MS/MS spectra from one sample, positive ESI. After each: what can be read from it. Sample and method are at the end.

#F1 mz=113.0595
53.0024  2
57.0337  2
67.0543  8 (C5H7+ (CH2O2 lost))
68.0495  9
69.0335  65 (C4H5O+ (C2H4O lost))
69.0699  5 (C5H9+ (CO2 lost))
70.0287  10
70.0368  1
70.0649  2
71.0490  5 (C4H7O+ (C2H2O lost))
72.0807  1
72.9370  6
79.0541  5
84.0441  3
85.0647  3 (C5H9O+ (CO lost))
86.0598  1
90.9475  3
95.0126  2
95.0490  5 (C6H7O+ (H2O lost))
95.0853  2
96.0079  6
96.0806  9
97.0648  2
113.0595  100 (C6H9O2+ precursor)
Ion formula C6H9O2+; adduct and structure open. Observed at 2.7 min.
Structure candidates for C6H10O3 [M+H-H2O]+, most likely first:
  (Hydroxyethyl)methacrylate, C=C(C)C(=O)OCCO (14%)
  none of these (86%)

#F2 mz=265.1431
81.0697  6 (C6H9+ (C9H12O4 lost))
83.0490  4 (C5H7O+ (C10H14O3 lost))
85.0283  6 (C4H5O2+ (C11H16O2 lost))
95.0490  6 (C6H7O+ (C9H14O3 lost))
95.0853  5 (C7H11+ (C8H10O4 lost))
99.0439  4 (C5H7O2+ (C10H14O2 lost))
101.0596  20 (C5H9O2+ (C10H12O2 lost))
105.0697  4 (C8H9+ (C7H12O4 lost))
107.0853  13 (C8H11+ (C7H10O4 lost))
109.1010  7 (C8H13+ (C7H8O4 lost))
119.0853  5 (C9H11+ (C6H10O4 lost))
120.0806  11
123.1166  5 (C9H15+ (C6H6O4 lost))
131.0853  6 (C10H11+ (C5H10O4 lost))
145.1009  6 (C11H13+ (C4H8O4 lost))
147.0801  5 (C10H11O+ (C5H10O3 lost))
147.1166  4
149.0958  5 (C10H13O+ (C5H8O3 lost))
159.0802  8 (C11H11O+ (C4H10O3 lost))
159.1165  4 (C12H15+ (C3H6O4 lost))
163.1114  5 (C11H15O+ (C4H6O3 lost))
171.1164  8 (C13H15+ (C2H6O4 lost))
173.0958  8 (C12H13O+ (C3H8O3 lost))
173.1320  6 (C13H17+ (C2H4O4 lost))
183.1166  6 (C14H15+ (CH6O4 lost))
187.1113  4 (C13H15O+ (C2H6O3 lost))
199.1114  62 (C14H15O+ (CH6O3 lost))
200.1149  6
201.1271  9 (C14H17O+ (CH2O2 + H2O lost))
202.0857  4
211.1115  4 (C15H15O+ (3 H2O lost))
219.1376  4 (C14H19O2+ (CH2O2 lost))
229.1218  17 (C15H17O2+ (2 H2O lost))
247.1324  39 (C15H19O3+ (H2O lost))
248.1360  4
265.1429  100 (C15H21O4+ precursor)
Formula only (level 4): ion C15H21O4+; adduct uncertain. Observed at 3.0 min.

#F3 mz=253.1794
69.0335  4
69.0698  3
81.0698  3 (C6H9+ (C9H16O3 lost))
93.0697  3 (C7H9+ (C8H16O3 lost))
95.0854  5 (C7H11+ (C8H14O3 lost))
105.0697  3 (C8H9+ (C7H16O3 lost))
107.0854  4 (C8H11+ (C7H14O3 lost))
109.1010  3 (C8H13+ (C7H12O3 lost))
119.0853  5 (C9H11+ (C6H14O3 lost))
121.1010  3
123.0802  3 (C8H11O+ (C7H14O2 lost))
133.1010  4
135.1166  3 (C10H15+ (C5H10O3 lost))
147.0803  5
147.1166  4
150.0910  5
157.1010  2 (C12H13+ (C3H12O3 lost))
159.1166  3 (C12H15+ (C3H10O3 lost))
161.0958  5
163.1114  3 (C11H15O+ (C4H10O2 lost))
175.1114  5 (C12H15O+ (C3H10O2 lost))
189.1271  3 (C13H17O+ (C2H8O2 lost))
189.1635  8 (C14H21+ (CH2O2 + H2O lost))
192.1016  6
199.1481  2 (C15H19+ (3 H2O lost))
207.0618  2
211.0531  2
217.1583  72 (C15H21O+ (2 H2O lost))
218.1617  5
235.1689  100 (C15H23O2+ (H2O lost))
236.1723  8
253.1793  65 (C15H25O3+ precursor)
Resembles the [M+H]+ spectrum of Valerenic acid (CC(=CC1CCC(C)C2CCC(C)=C12)C(=O)O, m/z 235.1693); the precursor differs by +H2O. Ion formula C15H25O3+. The formula is firmer than the structure. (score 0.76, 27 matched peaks). Observed at 3.0 min.

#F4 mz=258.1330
57.0701  4 (C4H9+)
81.0698  8 (C6H9+ (C6H11NO5 lost))
85.0646  5 (C5H9O+ (C7H11NO4 lost))
86.0962  7
95.0853  5 (C7H11+ (C5H9NO5 lost))
99.0440  7 (C5H7O2+ (C7H13NO3 lost))
102.0911  4
114.0547  9
116.1068  9
123.1167  11 (C9H15+ (C3H5NO5 lost))
130.0500  5
135.0441  4 (C8H7O2+ (C4H13NO3 lost))
139.0726  12
142.0497  19
151.0724  20
153.0542  11 (C8H9O3+ (C4H11NO2 lost))
153.0891  5
154.0052  5
163.0740  10
165.0548  10 (C9H9O3+ (C3H11NO2 lost))
165.0883  11
175.0753  6 (C11H11O2+ (CH9NO3 lost))
177.0905  10 (C11H13O2+ (CH7NO3 lost))
181.0855  14 (C10H13O3+ (C2H7NO2 lost))
195.0650  71 (C10H11O4+ (C2H9NO lost))
195.0975  5
196.0683  5
198.1122  25 (C10H16NO3+ (C2H4O2 lost))
203.0699  11
211.0875  7
213.0752  100 (C10H13O5+ (C2H7N lost))
214.0790  6
216.1230  13 (C10H18NO4+ (C2H2O lost))
229.0962  7
231.0647  38
239.0898  5
Ion formula C12H20NO5+; adduct and structure open. Observed at 3.0 min.

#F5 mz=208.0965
55.0545  31 (C4H7+ (C7H7NO3 lost))
59.0493  6 (C3H7O+ (C8H7NO2 lost))
80.0494  18 (C5H6N+ (C6H8O3 lost))
83.0490  17 (C5H7O+ (C6H7NO2 lost))
94.0650  6 (C6H8N+ (C5H6O3 lost))
101.0596  67 (C5H9O2+ (C6H5NO lost))
108.0442  100 (C6H6NO+ (C5H8O2 lost))
109.0476  3
114.0548  3
120.0806  35 (C8H10N+ (C3H4O3 lost))
122.0598  33 (C7H8NO+ (C4H6O2 lost))
134.0962  6 (C9H12N+ (C2H2O3 lost))
148.0754  21 (C9H10NO+ (C2H4O2 lost))
150.0911  22 (C9H12NO+ (C2H2O2 lost))
162.0910  22 (C10H12NO+ (CH2O2 lost))
178.0859  2
180.1016  63 (C10H14NO2+ (CO lost))
181.1050  3
190.0857  3
208.0965  35 (C11H14NO3+ precursor)
Ion formula C11H14NO3+; adduct and structure open. Observed at 2.8 min.

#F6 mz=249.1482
105.0698  2
143.0852  4 (C11H11+ (C4H10O3 lost))
145.1010  3
157.1010  5 (C12H13+ (C3H8O3 lost))
159.0799  3
161.0957  2
171.0801  8 (C12H11O+ (C3H10O2 lost))
171.1161  2
173.0957  5 (C12H13O+ (C3H8O2 lost))
174.1036  4
184.0880  6
185.0960  5 (C13H13O+ (C2H8O2 lost))
185.1321  10 (C14H17+ (CH2O2 + H2O lost))
189.1270  3
195.1166  4
198.1036  17 (C14H14O+•)
203.1428  3
208.0940  3
213.1270  100 (C15H17O+ (2 H2O lost))
214.1304  8
217.0491  4
231.1375  42 (C15H19O2+ (H2O lost))
232.1410  3
249.1475  13 (C15H21O3+ precursor)
Ion formula C15H21O3+; adduct and structure open. Observed at 3.1 min.

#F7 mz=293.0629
81.0697  2
111.0439  3
121.0646  6 (C8H9O+ (C4H5NaO6 lost))
129.0543  3
151.0388  3
163.1114  2
165.0543  87 (C9H9O3+ (C3H5NaO4 lost))
166.0577  4
167.0700  3
183.0651  3
189.0519  96 (C9H10NaO3+ (C3H4O4 lost))
190.0552  5
193.0493  4 (C10H9O4+ (C2H5NaO3 lost))
201.0905  2
211.0597  100 (C10H11O5+ (C2H3NaO2 lost))
212.0630  6
229.0856  6
233.0416  99 (C10H10NaO5+ (C2H4O2 lost))
234.0449  7
257.0803  24
275.0911  9
293.0629  26 (C12H14NaO7+ precursor)
C12H14NaO7+; most likely C12H14O7 as [M+Na]+. No structure assigned. Observed at 2.7 min.

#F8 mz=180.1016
55.0544  8 (C4H7+ (C6H7NO2 lost))
56.9649  2
57.0700  1 (C4H9+ (C6H5NO2 lost))
59.0493  1 (C3H7O+ (C7H7NO lost))
79.0541  3 (C6H7+ (C4H7NO2 lost))
80.0493  33 (C5H6N+ (C5H8O2 lost))
81.0528  1
83.0489  5 (C5H7O+ (C5H7NO lost))
93.0697  4 (C7H9+ (C3H5NO2 lost))
94.0649  3 (C6H8N+ (C4H6O2 lost))
95.0491  1
97.0282  1
97.0646  1
101.0595  15 (C5H9O2+ (C5H5N lost))
106.0649  2 (C7H8N+ (C3H6O2 lost))
107.0853  2 (C8H11+ (C2H3NO2 lost))
120.0442  7 (C7H6NO+ (C3H8O lost))
120.0806  3 (C8H10N+ (C2H4O2 lost))
121.0645  6 (C8H9O+ (C2H5NO lost))
121.1009  8
124.0391  1 (C6H6NO2+ (C4H8 lost))
134.0960  3 (C9H12N+ (CH2O2 lost))
135.0802  2 (C9H11O+ (CH3NO lost))
135.0913  1
138.0244  1
138.0547  1 (C7H8NO2+ (C3H6 lost))
138.0911  3 (C8H12NO+ (C2H2O lost))
139.0753  1
139.1115  1
149.0958  2
150.0910  24 (C9H12NO+ (CH2O lost))
151.0945  2
162.0538  1
162.0907  2 (C10H12NO+ (H2O lost))
163.0748  2 (C10H11O2+ (NH3 lost))
180.1015  100 (C10H14NO2+ precursor)
Ion formula C10H14NO2+; adduct and structure open. Observed at 2.7 min.

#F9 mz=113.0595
53.0025  1
55.0544  1
57.0337  1
57.0700  3 (C4H9+ (C2O2 lost))
67.0542  18 (C5H7+ (CH2O2 lost))
68.0495  5
69.0334  43 (C4H5O+ (C2H4O lost))
69.0699  4 (C5H9+ (CO2 lost))
70.0287  6
70.0368  1
70.0651  2
71.0491  8 (C4H7O+ (C2H2O lost))
72.0806  1
72.9371  3
79.0541  3
84.0444  1
85.0646  7 (C5H9O+ (CO lost))
86.0599  1
90.9474  2
95.0126  2
95.0490  19 (C6H7O+ (H2O lost))
95.0853  2
96.0078  3
96.0806  6
97.0283  1
97.0645  1
113.0594  100 (C6H9O2+ precursor)
Ion formula C6H9O2+; adduct and structure open. Observed at 2.9 min.
Structure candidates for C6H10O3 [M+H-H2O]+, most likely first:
  (Hydroxyethyl)methacrylate, C=C(C)C(=O)OCCO (14%)
  none of these (86%)

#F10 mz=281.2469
55.0545  22 (C4H7+)
57.0700  26 (C4H9+)
67.0542  23 (C5H7+)
69.0698  70 (C5H9+)
71.0854  17 (C5H11+)
81.0697  48 (C6H9+)
83.0853  69 (C6H11+ (C12H22O2 lost))
93.0697  18 (C7H9+ (C11H24O2 lost))
95.0854  50 (C7H11+ (C11H22O2 lost))
97.0647  12 (C6H9O+ (C12H24O lost))
97.1010  70 (C7H13+ (C11H20O2 lost))
105.0696  14 (C8H9+ (C10H24O2 lost))
107.0853  20 (C8H11+ (C10H22O2 lost))
109.1010  38 (C8H13+ (C10H20O2 lost))
111.1166  35 (C8H15+ (C10H18O2 lost))
119.0852  24 (C9H11+ (C9H22O2 lost))
120.0805  12
121.1008  23
123.1166  21 (C9H15+ (C9H18O2 lost))
125.1323  11 (C9H17+ (C9H16O2 lost))
133.1008  32
135.1164  18 (C10H15+ (C8H18O2 lost))
137.0958  12 (C9H13O+ (C9H20O lost))
147.1164  28
149.1322  17 (C11H17+ (C7H16O2 lost))
151.1112  13 (C10H15O+ (C8H18O lost))
161.1321  21
163.1478  12 (C12H19+ (C6H14O2 lost))
165.1270  14 (C11H17O+ (C7H16O lost))
175.1478  19
179.1425  10 (C12H19O+ (C6H14O lost))
189.1634  10
221.2258  11 (C16H29+ (C2H4O2 lost))
245.2257  51 (C18H29+ (2 H2O lost))
258.0912  100
263.2365  42 (C18H31O+ (H2O lost))
Best formula C18H32O2 as [M+H]+; not identified further. Observed at 2.7 min.

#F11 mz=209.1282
71.0491  2
79.0541  2
93.0697  3
105.0698  5 (C8H9+ (C3H8N2O2 lost))
107.0854  4 (C8H11+ (C3H6N2O2 lost))
120.0806  6 (C8H10N+ (C3H7NO2 lost))
121.0282  7 (C7H5O2+ (C4H12N2 lost))
121.0647  4 (C8H9O+ (C3H8N2O lost))
121.0838  2
121.1010  4
123.0911  5 (C7H11N2+ (C4H6O2 lost))
131.0854  10 (C10H11+ (CH6N2O2 lost))
135.0800  2
135.1165  2
139.0862  2
145.1009  7
149.0233  4
149.0593  2
149.0957  10 (C10H13O+ (CH4N2O lost))
149.1072  10 (C9H13N2+ (C2H4O2 lost))
150.0546  2
150.0900  2
151.0388  4
163.0749  2
163.1228  76 (C10H15N2+ (CH2O2 lost))
164.0697  2
164.1264  5
167.0698  3
167.1066  3
168.0647  3
182.0810  2
191.0705  3
191.1181  100 (C11H15N2O+ (H2O lost))
192.0644  3
192.1217  7
209.1290  94 (C11H17N2O2+ precursor)
Ion formula C11H17N2O2+; adduct and structure open. Observed at 3.0 min.

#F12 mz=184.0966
67.0542  4 (C5H7+ (C4H7NO3 lost))
72.0806  2 (C4H10N+ (C5H4O3 lost))
79.0541  3 (C6H7+ (C3H7NO3 lost))
81.0697  13 (C6H9+ (C3H5NO3 lost))
83.0490  2 (C5H7O+ (C4H7NO2 lost))
93.0697  4 (C7H9+ (C2H5NO3 lost))
95.0853  2 (C7H11+ (C2H3NO3 lost))
97.0646  5 (C6H9O+ (C3H5NO2 lost))
107.0853  2 (C8H11+ (CH3NO3 lost))
111.0439  2
111.0802  3 (C7H11O+ (C2H3NO2 lost))
121.0646  4 (C8H9O+ (CH5NO2 lost))
121.1009  13
123.0438  2 (C7H7O2+ (C2H7NO lost))
123.0802  1
123.1166  7
124.0755  3 (C7H10NO+ (C2H4O2 lost))
125.0234  1
125.0595  31 (C7H9O2+ (C2H5NO lost))
138.0909  1
139.0751  42 (C8H11O2+ (CH3NO lost))
139.1109  2
140.0785  2
141.0542  4 (C7H9O3+ (C2H5N lost))
142.0493  3 (C6H8NO3+ (C3H6 lost))
142.0860  3 (C7H12NO2+ (C2H2O lost))
149.0594  1
149.0957  3
157.0856  6 (C8H13O3+ (HCN lost))
165.0906  3
166.0858  11 (C9H12NO2+ (H2O lost))
166.1223  3
167.0699  25 (C9H11O3+ (NH3 lost))
167.1063  9
168.0735  1
184.0964  100 (C9H14NO3+ precursor)
C9H14NO3+; most likely C9H13NO3 as [M+H]+. No structure assigned. Observed at 2.8 min.
Structure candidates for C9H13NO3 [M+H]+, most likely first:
  3-Aipta, CC(=O)C1=C(O)C(C(C)C)NC1=O (20%)
  none of these (80%)

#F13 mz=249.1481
71.0855  8
81.0697  8 (C6H9+ (C9H12O3 lost))
87.0439  11
93.0697  10 (C7H9+ (C8H12O3 lost))
95.0489  20
95.0854  11 (C7H11+ (C8H10O3 lost))
99.0439  13
105.0697  13 (C8H9+ (C7H12O3 lost))
107.0853  10 (C8H11+ (C7H10O3 lost))
109.0646  12 (C7H9O+ (C8H12O2 lost))
119.0853  14 (C9H11+ (C6H10O3 lost))
120.0806  17
123.0803  9 (C8H11O+ (C7H10O2 lost))
135.0802  11
143.0852  18 (C11H11+ (C4H10O3 lost))
145.1009  17 (C11H13+ (C4H8O3 lost))
147.0802  8 (C10H11O+ (C5H10O2 lost))
147.1165  9
157.1008  14 (C12H13+ (C3H8O3 lost))
161.0957  8 (C11H13O+ (C4H8O2 lost))
162.0905  8
163.1114  48
166.0858  11
171.0800  9 (C12H11O+ (C3H10O2 lost))
171.1164  15 (C13H15+ (C2H6O3 lost))
173.0958  8 (C12H13O+ (C3H8O2 lost))
175.1114  15 (C12H15O+ (C3H6O2 lost))
185.1322  29 (C14H17+ (CH2O2 + H2O lost))
189.1270  15 (C13H17O+ (C2H4O2 lost))
191.1064  9 (C12H15O2+ (C3H6O lost))
195.1165  9 (C15H15+ (3 H2O lost))
203.1426  32 (C14H19O+ (CH2O2 lost))
208.0945  17
213.1270  49 (C15H17O+ (2 H2O lost))
231.1375  100 (C15H19O2+ (H2O lost))
249.1502  62 (C15H21O3+ precursor)
[M+H]+ of C15H20O3. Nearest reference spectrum parthenolide, CC12CCC=C(C)CCC3C(=C)C(=O)OC3C1O2; the fit is partial, so an isomer is as likely. Alternative with the same formula: Damsin (C=C1C(=O)OC2C1CCC(C)C1CCC(=O)C12C). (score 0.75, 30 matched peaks). Observed at 2.8 min.

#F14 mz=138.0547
81.0697  16
92.0493  3
93.0697  4
120.0442  100 (C7H6NO+ (H2O lost))
121.0475  5
121.1008  4
138.0546  6 (C7H8NO2+ precursor)
Ion formula C7H8NO2+; adduct and structure open. Observed at 2.6 min.

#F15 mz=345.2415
67.0542  20 (C5H7+)
69.0698  15 (C5H9+)
81.0697  24 (C6H9+)
93.0697  15 (C7H9+)
95.0489  100 (C6H7O+)
95.0854  27 (C7H11+)
102.0911  18
107.0853  28 (C8H11+)
109.1010  88 (C8H13+)
119.0852  14 (C9H11+)
121.1010  29
123.0438  94 (C7H7O2+)
123.1166  13 (C9H15+)
125.0594  24 (C7H9O2+)
135.1166  34 (C10H15+)
141.0544  15 (C7H9O3+)
145.1009  16 (C11H13+)
147.1164  19
153.0880  36
155.0699  61 (C8H11O3+ (C14H22 lost))
165.0882  32
177.0892  13
181.0839  14
185.1320  14 (C14H17+ (C8H16O3 lost))
187.1457  19
189.1634  42 (C14H21+ (C8H12O3 lost))
191.1791  45 (C14H23+ (C8H10O3 lost))
195.0990  33
201.1634  14 (C15H21+ (C7H12O3 lost))
213.1270  13 (C15H17O+ (C7H16O2 lost))
231.1370  13 (C15H19O2+ (C7H14O lost))
267.2097  13 (C20H27+ (C2H6O3 lost))
295.2050  38 (C21H27O+ (CH6O2 lost))
313.2154  21 (C21H29O2+ (CH4O lost))
327.2306  28 (C22H31O2+ (H2O lost))
345.2403  56 (C22H33O3+ precursor)
Ion formula C22H33O3+; adduct and structure open. Observed at 2.9 min.

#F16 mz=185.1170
57.0701  4 (C4H9+ (C6H8O3 lost))
67.0542  9 (C5H7+ (C5H10O3 lost))
79.0541  15 (C6H7+ (C4H10O3 lost))
81.0697  34 (C6H9+ (C4H8O3 lost))
85.0283  2
93.0697  22 (C7H9+ (C3H8O3 lost))
95.0853  6 (C7H11+ (C3H6O3 lost))
97.0646  4
102.0548  4
102.0912  4
107.0853  3
111.0438  4 (C6H7O2+ (C4H10O lost))
121.1010  100
122.1042  7
123.0802  5 (C8H11O+ (C2H6O2 lost))
123.1166  10 (C9H15+ (CH2O3 lost))
125.0595  17 (C7H9O2+ (C3H8O lost))
126.0628  2
131.0852  4 (C10H11+ (3 H2O lost))
139.0751  9 (C8H11O2+ (C2H6O lost))
139.1115  9 (C9H15O+ (CH2O2 lost))
140.0787  3
149.0958  20 (C10H13O+ (2 H2O lost))
166.0855  2
167.0699  5
167.1063  62 (C10H15O2+ (H2O lost))
168.1098  5
185.1167  24 (C10H17O3+ precursor)
C10H17O3+; most likely C10H16O3 as [M+H]+. No structure assigned. Observed at 3.0 min.

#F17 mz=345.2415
67.0543  19 (C5H7+)
69.0698  13 (C5H9+)
81.0697  26 (C6H9+)
93.0697  15 (C7H9+)
95.0490  100 (C6H7O+)
95.0854  28 (C7H11+)
105.0698  11 (C8H9+)
107.0854  27 (C8H11+)
109.1010  89 (C8H13+)
119.0853  13 (C9H11+)
121.1008  31
123.0438  91 (C7H7O2+)
123.1166  12 (C9H15+)
125.0595  24 (C7H9O2+)
127.0752  11 (C7H11O2+)
133.1010  12
135.1165  34 (C10H15+)
145.1010  14 (C11H13+)
147.1164  24
149.1320  13 (C11H17+ (C11H16O3 lost))
155.0699  62 (C8H11O3+ (C14H22 lost))
175.1115  11 (C12H15O+ (C10H18O2 lost))
185.1317  12 (C14H17+ (C8H16O3 lost))
187.1477  18 (C14H19+ (C8H14O3 lost))
189.1633  36 (C14H21+ (C8H12O3 lost))
191.1790  37 (C14H23+ (C8H10O3 lost))
201.1629  12 (C15H21+ (C7H12O3 lost))
213.1266  14 (C15H17O+ (C7H16O2 lost))
221.0253  20
231.1374  12 (C15H19O2+ (C7H14O lost))
267.2102  12 (C20H27+ (C2H6O3 lost))
281.0465  27
295.2048  39 (C21H27O+ (CH6O2 lost))
313.2151  22 (C21H29O2+ (CH4O lost))
327.2306  27 (C22H31O2+ (H2O lost))
345.2411  48 (C22H33O3+ precursor)
Ion formula C22H33O3+; adduct and structure open. Likely class: Prenol lipids. Observed at 2.7 min.

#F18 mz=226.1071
55.0544  8 (C4H7+ (C7H9NO4 lost))
80.0493  12 (C5H6N+ (C6H10O4 lost))
83.0490  10 (C5H7O+ (C6H9NO3 lost))
86.0599  7 (C4H8NO+ (C7H8O3 lost))
101.0596  27 (C5H9O2+ (C6H7NO2 lost))
107.0854  14 (C8H11+ (C3H5NO4 lost))
108.0442  34 (C6H6NO+ (C5H10O3 lost))
114.0911  12 (C6H12NO+ (C5H4O3 lost))
119.0853  8 (C9H11+ (C2H5NO4 lost))
120.0806  10 (C8H10N+ (C3H6O4 lost))
121.1009  10
122.0598  11 (C7H8NO+ (C4H8O3 lost))
125.0595  7 (C7H9O2+ (C4H7NO2 lost))
135.0438  19 (C8H7O2+ (C3H9NO2 lost))
137.0958  7 (C9H13O+ (C2H3NO3 lost))
139.0748  13 (C8H11O2+ (C3H5NO2 lost))
145.1009  12
149.0958  21 (C10H13O+ (CH3NO3 lost))
150.0909  22 (C9H12NO+ (C2H4O3 lost))
151.0725  30
161.0956  11
162.0903  12 (C10H12NO+ (CH2O2 + H2O lost))
163.1113  15
165.0888  28
165.1022  7
166.0852  8 (C9H12NO2+ (C2H4O2 lost))
167.0700  29 (C9H11O3+ (C2H5NO lost))
167.1063  20 (C10H15O2+ (CHNO2 lost))
180.1015  100 (C10H14NO2+ (CH2O2 lost))
184.0965  60 (C9H14NO3+ (C2H2O lost))
185.0998  11
191.1063  14
208.0429  15
208.0964  59 (C11H14NO3+ (H2O lost))
209.1168  9
226.1070  90 (C11H16NO4+ precursor)
Ion formula C11H16NO4+; adduct and structure open. Observed at 2.9 min.

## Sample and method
Species: Alternaria
MS platform: Q Exactive
Extract: ethyl acetate
Material: fungal culture extract
Time: 3 weeks
Method: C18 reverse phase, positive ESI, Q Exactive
Title: Chemical and Genetic Fungal Diversity
Tags: LCMS, ALTERNARIA
Repository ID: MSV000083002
